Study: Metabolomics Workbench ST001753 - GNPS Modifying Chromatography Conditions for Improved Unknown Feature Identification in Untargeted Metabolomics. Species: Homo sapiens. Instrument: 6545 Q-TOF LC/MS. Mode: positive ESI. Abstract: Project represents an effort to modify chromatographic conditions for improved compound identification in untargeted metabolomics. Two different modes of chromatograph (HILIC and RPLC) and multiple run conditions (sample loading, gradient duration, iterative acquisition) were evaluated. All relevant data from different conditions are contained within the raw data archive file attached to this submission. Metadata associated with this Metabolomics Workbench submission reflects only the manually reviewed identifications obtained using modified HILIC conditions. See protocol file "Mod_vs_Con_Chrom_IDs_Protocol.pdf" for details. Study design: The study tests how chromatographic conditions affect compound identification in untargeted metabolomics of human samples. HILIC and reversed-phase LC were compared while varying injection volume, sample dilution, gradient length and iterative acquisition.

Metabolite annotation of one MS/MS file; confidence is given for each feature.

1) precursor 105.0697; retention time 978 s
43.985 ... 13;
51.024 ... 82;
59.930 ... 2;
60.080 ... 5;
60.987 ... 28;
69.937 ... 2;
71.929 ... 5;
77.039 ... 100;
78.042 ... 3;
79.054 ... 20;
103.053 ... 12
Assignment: Composition C8H9+; not identified further. (p = 1.00).
Fragment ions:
  79.054 = C6H7+ (loss of C2H2)
  77.039 = C6H5+ (loss of C2H4)
  51.024 = C4H3+ (loss of C4H6)

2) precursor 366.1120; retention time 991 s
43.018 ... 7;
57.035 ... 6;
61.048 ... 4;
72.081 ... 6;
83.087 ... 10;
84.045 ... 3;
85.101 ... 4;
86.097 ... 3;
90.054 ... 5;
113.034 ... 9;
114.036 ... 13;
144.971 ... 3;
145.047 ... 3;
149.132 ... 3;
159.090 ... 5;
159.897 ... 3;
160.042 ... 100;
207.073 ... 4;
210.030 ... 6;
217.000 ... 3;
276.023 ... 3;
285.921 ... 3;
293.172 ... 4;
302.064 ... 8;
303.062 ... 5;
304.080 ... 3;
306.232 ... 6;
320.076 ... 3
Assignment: Likely formula C16H19N3O5S ([M+H]+, ion C16H20N3O5S+). (p = 0.97).
Chance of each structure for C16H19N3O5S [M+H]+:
  Amoxicillin, CC1(C)SC2C(NC(=O)C(N)c3ccc(O)cc3)C(=O)N2C1C(=O)O (0.25)
  not listed (0.75)
Fragment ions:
  160.042 = C6H10NO2S+
  114.036 = C5H8NS+
  113.034 = C4H5N2O2+
  90.054 = C3H8NO2+
  72.081 = C4H10N+
  43.018 = C2H3O+

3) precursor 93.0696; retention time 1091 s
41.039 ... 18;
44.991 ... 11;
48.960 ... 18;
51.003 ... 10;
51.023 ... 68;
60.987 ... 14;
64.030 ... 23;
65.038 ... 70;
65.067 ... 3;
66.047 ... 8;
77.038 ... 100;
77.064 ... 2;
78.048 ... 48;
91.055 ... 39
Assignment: Composition C7H9+; not identified further. (p = 1.00).
Fragment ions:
  77.038 = C6H5+ (loss of CH4)
  65.038 = C5H5+ (loss of C2H4)
  64.030 = C5H4+•
  51.023 = C4H3+ (loss of C3H6)
  41.039 = C3H5+ (loss of C4H4)

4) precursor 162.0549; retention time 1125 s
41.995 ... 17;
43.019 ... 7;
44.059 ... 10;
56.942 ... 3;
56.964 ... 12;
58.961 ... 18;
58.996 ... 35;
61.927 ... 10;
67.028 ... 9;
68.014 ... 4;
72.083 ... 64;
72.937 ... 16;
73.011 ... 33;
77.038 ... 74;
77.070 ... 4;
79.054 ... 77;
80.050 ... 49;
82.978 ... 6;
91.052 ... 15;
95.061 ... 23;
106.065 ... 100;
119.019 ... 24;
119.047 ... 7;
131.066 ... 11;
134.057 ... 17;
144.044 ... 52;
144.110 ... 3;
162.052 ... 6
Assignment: Likely formula C9H7NO2 ([M+H]+, ion C9H8NO2+). (p = 0.93).
Chance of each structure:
  O=C(O)c1cc2c(nc1O)CCC2 as [M+H-H2O]+ (0.18)
  7-Methylisatin, Cc1cccc2c1NC(=O)C2=O as [M+H]+ (0.08)
  Quinoline-4,8-diol, Oc1ccnc2c(O)cccc12 as [M+H]+ (0.03)
  not listed (0.71)
Fragment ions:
  144.044 = C9H6NO+ (loss of H2O)
  106.065 = C7H8N+ (loss of C2O2)
  80.050 = C5H6N+ (loss of C4H2O2)
  79.054 = C6H7+ (loss of C3HNO2)
  77.038 = C6H5+ (loss of C3H3NO2)

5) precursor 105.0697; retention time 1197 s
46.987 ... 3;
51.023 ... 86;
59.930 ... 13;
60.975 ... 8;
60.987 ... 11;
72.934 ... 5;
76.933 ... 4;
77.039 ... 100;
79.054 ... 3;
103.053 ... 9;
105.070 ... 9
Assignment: Composition C8H9+; not identified further. (p = 1.00).
Fragment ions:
  105.070 = precursor
  77.039 = C6H5+ (loss of C2H4)
  51.023 = C4H3+ (loss of C4H6)

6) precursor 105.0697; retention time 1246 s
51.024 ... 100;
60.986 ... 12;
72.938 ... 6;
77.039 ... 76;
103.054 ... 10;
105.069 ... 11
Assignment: Composition C8H9+; not identified further. (p = 1.00).
Fragment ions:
  105.069 = precursor
  77.039 = C6H5+ (loss of C2H4)
  51.024 = C4H3+ (loss of C4H6)

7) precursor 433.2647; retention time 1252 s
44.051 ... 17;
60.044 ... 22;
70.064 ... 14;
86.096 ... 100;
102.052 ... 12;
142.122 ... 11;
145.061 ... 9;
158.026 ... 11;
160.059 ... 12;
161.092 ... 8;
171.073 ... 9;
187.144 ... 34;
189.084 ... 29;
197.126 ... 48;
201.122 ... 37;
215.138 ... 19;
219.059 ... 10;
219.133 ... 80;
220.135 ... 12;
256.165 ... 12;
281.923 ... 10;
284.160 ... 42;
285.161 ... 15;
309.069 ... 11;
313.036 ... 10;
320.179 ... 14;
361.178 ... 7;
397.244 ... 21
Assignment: Likely formula C19H36N4O7 ([M+H]+, ion C19H37N4O7+). Class: Polypeptides. (p = 0.94).
Fragment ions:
  397.244 = C19H33N4O5+ (loss of 2 H2O)
  284.160 = C13H22N3O4+
  256.165 = C12H22N3O3+
  219.133 = C9H19N2O4+
  215.138 = C10H19N2O3+
  201.122 = C9H17N2O3+
  187.144 = C9H19N2O2+
  161.092 = C6H13N2O3+
  145.061 = C5H9N2O3+
  142.122 = C8H16NO+
  86.096 = C5H12N+
  70.064 = C4H8N+
  60.044 = C2H6NO+

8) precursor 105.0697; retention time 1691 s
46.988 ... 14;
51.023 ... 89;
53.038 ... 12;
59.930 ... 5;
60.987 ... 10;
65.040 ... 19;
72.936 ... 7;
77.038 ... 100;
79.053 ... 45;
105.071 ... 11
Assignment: Composition C8H9+; not identified further. (p = 1.00).
Fragment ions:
  79.053 = C6H7+ (loss of C2H2)
  77.038 = C6H5+ (loss of C2H4)
  53.038 = C4H5+ (loss of C4H4)
  51.023 = C4H3+ (loss of C4H6)
